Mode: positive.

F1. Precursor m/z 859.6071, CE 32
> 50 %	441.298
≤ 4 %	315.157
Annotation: Composition C52H84NaO8+; not identified further. Likely class: Benzene and substituted derivatives. Eluted at 1035 s.
Annotated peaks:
- 441.298 C26H42NaO4+

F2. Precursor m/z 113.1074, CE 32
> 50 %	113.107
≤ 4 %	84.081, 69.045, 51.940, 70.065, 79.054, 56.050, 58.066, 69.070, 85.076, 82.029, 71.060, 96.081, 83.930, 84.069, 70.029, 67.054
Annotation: Ion C6H13N2+, likely [M+H]+ of C6H12N2; structure open. Eluted at 1037 s.
Annotated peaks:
- 113.107 C6H13N2+ (precursor)
- 96.081 C6H10N+ (loss of NH3)
- 85.076 C4H9N2+ (loss of C2H4)
- 84.081 C5H10N+ (loss of CH3N)
- 71.060 C3H7N2+ (loss of C3H6)
- 70.065 C4H8N+ (loss of C2H5N)
- 69.070 C5H9+ (loss of CH4N2)
- 69.045 C3H5N2+ (loss of C3H8)
- 67.054 C5H7+ (loss of CH6N2)
- 58.066 C3H8N+ (loss of C3H5N)
- 56.050 C3H6N+ (loss of C3H7N)

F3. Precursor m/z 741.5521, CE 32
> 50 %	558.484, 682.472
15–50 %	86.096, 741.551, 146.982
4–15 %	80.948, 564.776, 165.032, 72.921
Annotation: Ion C39H79N2NaO7P+, likely [M+Na]+ of C39H79N2O7P; structure open. Likely class: Sphingolipids. Eluted at 1061 s.
Annotated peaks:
- 741.551 C39H79N2NaO7P+ (precursor)
- 558.484 C34H65NNaO3+
- 146.982 C2H5NaO4P+
- 86.096 C5H12N+

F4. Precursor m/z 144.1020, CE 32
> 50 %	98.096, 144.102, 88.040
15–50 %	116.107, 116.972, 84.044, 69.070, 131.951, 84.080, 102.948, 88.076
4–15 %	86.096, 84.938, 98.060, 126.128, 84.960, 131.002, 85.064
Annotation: Composition C7H14NO2+; not identified further. Likely class: Carboxylic acids and derivatives. Eluted at 1048 s.
Annotated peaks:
- 144.102 C7H14NO2+ (precursor)
- 116.107 C6H14NO+ (loss of CO)
- 98.096 C6H12N+ (loss of CH2O2)
- 98.060 C5H8NO+ (loss of C2H6O)
- 88.076 C4H10NO+ (loss of C3H4O)
- 88.040 C3H6NO2+ (loss of C4H8)
- 86.096 C5H12N+ (loss of C2H2O2)
- 85.064 C5H9O+ (loss of C2H5NO)
- 84.080 C5H10N+ (loss of C2H4O2)
- 84.044 C4H6NO+ (loss of C3H8O)
- 69.070 C5H9+ (loss of C2H5NO2)

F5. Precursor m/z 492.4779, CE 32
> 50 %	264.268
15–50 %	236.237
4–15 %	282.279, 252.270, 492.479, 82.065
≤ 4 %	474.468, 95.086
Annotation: Level 3: Cer 18:1;O2/14:0 | C32H63NO3 | [M+H-H2O]+. Eluted at 1063 s.
Annotated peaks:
- 492.479 C32H62NO2+ (precursor)
- 282.279 C18H36NO+
- 264.268 C18H34N+
- 252.270 C17H34N+
- 236.237 C16H30N+
- 82.065 C5H8N+

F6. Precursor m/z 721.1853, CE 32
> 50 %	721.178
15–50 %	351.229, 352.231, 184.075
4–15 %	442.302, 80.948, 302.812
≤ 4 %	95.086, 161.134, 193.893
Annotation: Unknown. Eluted at 1036 s.

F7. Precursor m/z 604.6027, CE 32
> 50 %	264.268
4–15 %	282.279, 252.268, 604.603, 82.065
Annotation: Lipid: Cer 18:1;O2/22:0 (C40H79NO3, [M+H-H2O]+). Eluted at 1051 s.
Annotated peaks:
- 604.603 C40H78NO2+ (precursor)
- 282.279 C18H36NO+
- 264.268 C18H34N+
- 252.268 C17H34N+
- 82.065 C5H8N+

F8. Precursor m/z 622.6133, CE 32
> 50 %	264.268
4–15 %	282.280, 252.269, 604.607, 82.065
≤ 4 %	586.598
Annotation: Lipid: Cer 18:1;O2/22:0 (C40H79NO3, [M+H]+). Eluted at 1052 s.
Annotated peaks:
- 282.280 C18H36NO+
- 264.268 C18H34N+
- 252.269 C17H34N+
- 82.065 C5H8N+

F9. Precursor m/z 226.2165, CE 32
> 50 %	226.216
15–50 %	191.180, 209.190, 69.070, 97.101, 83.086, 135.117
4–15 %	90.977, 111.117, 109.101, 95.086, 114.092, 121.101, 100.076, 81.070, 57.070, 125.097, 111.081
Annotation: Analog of FA 18:1 amide; mass difference -56.0626, -C4H8. Likely C14H27NO, observed as [M+H]+. Suggests C4H8 fewer (shorter chain). Treat the relationship as a lead only. Eluted at 1025 s.
Annotated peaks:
- 226.216 C14H28NO+ (precursor)
- 209.190 C14H25O+ (loss of NH3)
- 191.180 C14H23+ (loss of H2O + NH3)
- 125.097 C8H13O+
- 121.101 C9H13+
- 114.092 C6H12NO+
- 111.117 C8H15+
- 111.081 C7H11O+
- 109.101 C8H13+
- 100.076 C5H10NO+
- 97.101 C7H13+
- 95.086 C7H11+
- 83.086 C6H11+
- 81.070 C6H9+
- 69.070 C5H9+
- 57.070 C4H9+

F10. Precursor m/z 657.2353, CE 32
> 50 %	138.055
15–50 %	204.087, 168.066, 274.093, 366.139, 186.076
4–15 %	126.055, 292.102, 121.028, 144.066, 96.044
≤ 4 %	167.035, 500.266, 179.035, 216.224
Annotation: [M+H-H2O]+ of 6'-SLN (C25H42N2O19); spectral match. CC(=O)NC1C(O)OC(CO)C(OC2OC(COC3(C(=O)O)CC(O)C(NC(C)=O)C(C(O)C(O)CO)O3)C(O)C(O)C2O)C1O Regioisomers cannot be ruled out by MS2. Belongs to Organooxygen compounds. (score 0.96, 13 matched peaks). Eluted at 1059 s.
Annotated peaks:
- 366.139 C14H24NO10+
- 292.102 C11H18NO8+
- 274.093 C11H16NO7+
- 204.087 C8H14NO5+
- 186.076 C8H12NO4+
- 179.035 C9H7O4+
- 168.066 C8H10NO3+
- 167.035 C8H7O4+
- 144.066 C6H10NO3+
- 138.055 C7H8NO2+
- 126.055 C6H8NO2+
- 121.028 C7H5O2+
- 96.044 C5H6NO+

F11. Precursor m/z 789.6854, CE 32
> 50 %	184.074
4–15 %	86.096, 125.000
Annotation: Lipid: SM 40:0;O2 (C45H93N2O6P, [M+H]+). Eluted at 1028 s.
Annotated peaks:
- 184.074 C5H15NO4P+
- 125.000 C2H6O4P+
- 86.096 C5H12N+

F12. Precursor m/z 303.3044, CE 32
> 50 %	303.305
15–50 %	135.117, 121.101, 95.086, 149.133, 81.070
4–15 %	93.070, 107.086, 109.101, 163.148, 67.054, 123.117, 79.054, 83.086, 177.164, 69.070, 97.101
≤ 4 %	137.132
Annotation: Composition C22H39+; not identified further. May be an in-source fragment. Eluted at 1025 s.
Annotated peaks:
- 303.305 C22H39+ (precursor)
- 177.164 C13H21+
- 163.148 C12H19+
- 149.133 C11H17+
- 137.132 C10H17+
- 135.117 C10H15+
- 123.117 C9H15+
- 121.101 C9H13+
- 109.101 C8H13+
- 107.086 C8H11+
- 97.101 C7H13+
- 95.086 C7H11+
- 93.070 C7H9+
- 83.086 C6H11+
- 81.070 C6H9+
- 79.054 C6H7+
- 69.070 C5H9+
- 67.054 C5H7+

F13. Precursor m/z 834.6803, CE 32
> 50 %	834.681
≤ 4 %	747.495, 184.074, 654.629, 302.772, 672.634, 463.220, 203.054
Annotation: Not annotated. Eluted at 1050 s.

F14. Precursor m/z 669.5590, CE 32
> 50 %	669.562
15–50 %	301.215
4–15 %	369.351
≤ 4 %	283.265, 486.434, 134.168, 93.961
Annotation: No annotation. Eluted at 1029 s.

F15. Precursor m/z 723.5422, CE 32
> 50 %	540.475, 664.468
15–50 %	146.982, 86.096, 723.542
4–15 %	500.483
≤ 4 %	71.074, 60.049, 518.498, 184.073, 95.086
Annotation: Lipid SM 34:2;O2 (C39H77N2O6P, [M+Na]+); chains and positions are not fixed. Eluted at 1053 s.
Annotated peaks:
- 723.542 C39H77N2NaO6P+ (precursor)
- 664.468 C36H68NNaO6P+ (loss of C3H9N)
- 540.475 C34H63NNaO2+
- 500.483 C34H62NO+
- 146.982 C2H5NaO4P+
- 86.096 C5H12N+

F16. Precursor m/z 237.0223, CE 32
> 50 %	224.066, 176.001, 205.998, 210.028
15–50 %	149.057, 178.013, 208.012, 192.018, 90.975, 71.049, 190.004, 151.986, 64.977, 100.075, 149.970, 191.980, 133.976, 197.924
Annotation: No annotation. Eluted at 1032 s.

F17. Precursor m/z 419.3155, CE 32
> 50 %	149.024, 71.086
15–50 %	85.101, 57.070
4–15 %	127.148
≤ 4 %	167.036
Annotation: Level 4: C26H42O4 | [M+H]+. Eluted at 1035 s.
Annotated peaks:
- 149.024 C8H5O3+
- 127.148 C9H19+
- 85.101 C6H13+
- 71.086 C5H11+
- 57.070 C4H9+

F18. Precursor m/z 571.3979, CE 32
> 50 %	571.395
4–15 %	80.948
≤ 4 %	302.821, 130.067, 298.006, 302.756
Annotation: Not annotated. Eluted at 1036 s.

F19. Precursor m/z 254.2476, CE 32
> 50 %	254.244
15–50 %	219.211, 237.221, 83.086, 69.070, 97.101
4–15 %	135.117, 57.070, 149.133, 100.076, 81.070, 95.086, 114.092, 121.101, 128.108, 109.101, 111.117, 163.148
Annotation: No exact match. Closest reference: FA 22:1 amide ([M+H]+ 338.3417), shifted by -84.0939 (-C6H12). Ion C16H32NO+, neutral C16H31NO. Most simply C6H12 fewer (shorter chain), position undetermined. Eluted at 1025 s.
Annotated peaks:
- 237.221 C16H29O+ (loss of NH3)
- 219.211 C16H27+ (loss of H2O + NH3)
- 135.117 C10H15+
- 128.108 C7H14NO+
- 121.101 C9H13+
- 114.092 C6H12NO+
- 111.117 C8H15+
- 109.101 C8H13+
- 100.076 C5H10NO+
- 97.101 C7H13+
- 95.086 C7H11+
- 83.086 C6H11+
- 81.070 C6H9+
- 69.070 C5H9+
- 57.070 C4H9+

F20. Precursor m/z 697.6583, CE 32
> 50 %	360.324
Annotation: Composition C44H86N2NaO2+; not identified further. This ion alone may not settle the call. Eluted at 1025 s.
Annotated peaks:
- 360.324 C22H43NNaO+

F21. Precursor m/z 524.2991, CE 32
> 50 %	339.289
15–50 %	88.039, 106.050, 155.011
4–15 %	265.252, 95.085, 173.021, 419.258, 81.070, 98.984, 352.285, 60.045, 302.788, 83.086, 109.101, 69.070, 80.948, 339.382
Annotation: [M+H]+ of C24H46NO9P. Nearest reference: LPS 18:1; the fit is partial. Compound class: lysophosphatidylserine. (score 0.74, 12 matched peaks). Eluted at 1028 s.
Annotated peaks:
- 352.285 C21H38NO3+
- 339.289 C21H39O3+
- 265.252 C18H33O+
- 173.021 C3H10O6P+
- 155.011 C3H8O5P+
- 109.101 C8H13+
- 106.050 C3H8NO3+
- 98.984 H4O4P+
- 88.039 C3H6NO2+
- 81.070 C6H9+

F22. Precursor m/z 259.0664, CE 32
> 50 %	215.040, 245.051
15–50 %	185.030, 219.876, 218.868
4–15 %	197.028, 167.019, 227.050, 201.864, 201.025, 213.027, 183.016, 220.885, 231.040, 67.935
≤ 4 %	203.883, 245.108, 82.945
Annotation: Not annotated. Eluted at 1057 s.

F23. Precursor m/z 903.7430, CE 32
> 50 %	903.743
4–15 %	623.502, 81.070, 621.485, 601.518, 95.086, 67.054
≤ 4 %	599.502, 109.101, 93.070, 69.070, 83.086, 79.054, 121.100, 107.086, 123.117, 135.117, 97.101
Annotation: Ion C57H100NaO6+, likely [M+Na]+ of C57H100O6; structure open. Likely class: Glycerolipids. Eluted at 1028 s.
Annotated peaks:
- 903.743 C57H100NaO6+ (precursor)
- 621.485 C39H66NaO4+
- 135.117 C10H15+
- 123.117 C9H15+
- 121.100 C9H13+
- 109.101 C8H13+
- 107.086 C8H11+
- 97.101 C7H13+
- 95.086 C7H11+
- 93.070 C7H9+
- 83.086 C6H11+
- 81.070 C6H9+
- 79.054 C6H7+
- 69.070 C5H9+
- 67.054 C5H7+

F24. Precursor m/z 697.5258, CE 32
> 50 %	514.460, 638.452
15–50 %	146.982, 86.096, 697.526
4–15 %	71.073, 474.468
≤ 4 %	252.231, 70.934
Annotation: Lipid SM 32:1;O2 (C37H75N2O6P, [M+Na]+); chains and positions are not fixed. Eluted at 1047 s.
Annotated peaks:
- 697.526 C37H75N2NaO6P+ (precursor)
- 638.452 C34H66NNaO6P+ (loss of C3H9N)
- 514.460 C32H61NNaO2+
- 474.468 C32H60NO+
- 146.982 C2H5NaO4P+
- 86.096 C5H12N+

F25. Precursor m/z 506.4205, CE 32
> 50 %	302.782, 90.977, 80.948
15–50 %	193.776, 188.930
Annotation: Unassigned. Eluted at 1059 s.

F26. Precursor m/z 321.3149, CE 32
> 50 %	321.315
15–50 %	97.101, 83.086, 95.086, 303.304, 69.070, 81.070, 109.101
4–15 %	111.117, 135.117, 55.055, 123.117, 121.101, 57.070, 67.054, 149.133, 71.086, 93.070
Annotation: Composition C22H41O+; not identified further. Likely class: Fatty Acyls. May be an in-source fragment. Eluted at 1025 s.
Annotated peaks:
- 321.315 C22H41O+ (precursor)
- 303.304 C22H39+ (loss of H2O)
- 149.133 C11H17+
- 135.117 C10H15+
- 123.117 C9H15+
- 121.101 C9H13+
- 111.117 C8H15+
- 109.101 C8H13+
- 97.101 C7H13+
- 95.086 C7H11+
- 93.070 C7H9+
- 83.086 C6H11+
- 81.070 C6H9+
- 71.086 C5H11+
- 69.070 C5H9+
- 67.054 C5H7+
- 57.070 C4H9+
- 55.055 C4H7+

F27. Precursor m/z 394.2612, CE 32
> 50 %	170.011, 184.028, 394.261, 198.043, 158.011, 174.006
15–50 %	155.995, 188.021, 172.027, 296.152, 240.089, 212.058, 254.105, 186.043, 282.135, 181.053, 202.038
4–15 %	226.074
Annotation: Not annotated. Eluted at 1025 s.

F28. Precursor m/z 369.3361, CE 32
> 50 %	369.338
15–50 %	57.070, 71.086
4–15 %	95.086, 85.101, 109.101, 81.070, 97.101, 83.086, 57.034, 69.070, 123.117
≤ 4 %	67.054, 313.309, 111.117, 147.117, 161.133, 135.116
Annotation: Composition C23H45O3+; not identified further. Eluted at 1026 s.
Annotated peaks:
- 369.338 C23H45O3+ (precursor)
- 161.133 C12H17+
- 147.117 C11H15+
- 135.116 C10H15+
- 123.117 C9H15+
- 111.117 C8H15+
- 109.101 C8H13+
- 97.101 C7H13+
- 95.086 C7H11+
- 85.101 C6H13+
- 83.086 C6H11+
- 81.070 C6H9+
- 71.086 C5H11+
- 69.070 C5H9+
- 67.054 C5H7+
- 57.070 C4H9+
- 57.034 C3H5O+

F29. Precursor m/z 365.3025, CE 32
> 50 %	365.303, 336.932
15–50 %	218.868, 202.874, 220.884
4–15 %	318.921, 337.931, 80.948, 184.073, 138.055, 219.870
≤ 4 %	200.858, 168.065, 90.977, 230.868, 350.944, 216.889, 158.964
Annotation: Unknown. Eluted at 1031 s.

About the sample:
Organism or sample type: Homo sapiens
Acquired on: Thermo Q Exactive HF-X Orbitrap
Study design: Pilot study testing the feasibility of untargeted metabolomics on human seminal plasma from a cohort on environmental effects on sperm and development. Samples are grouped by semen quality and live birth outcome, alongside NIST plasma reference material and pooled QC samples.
Clinical group: low semen quality
Birth outcome: Not-live birth
Material: seminal plasma
Run details: seminal quality: LSQ
Data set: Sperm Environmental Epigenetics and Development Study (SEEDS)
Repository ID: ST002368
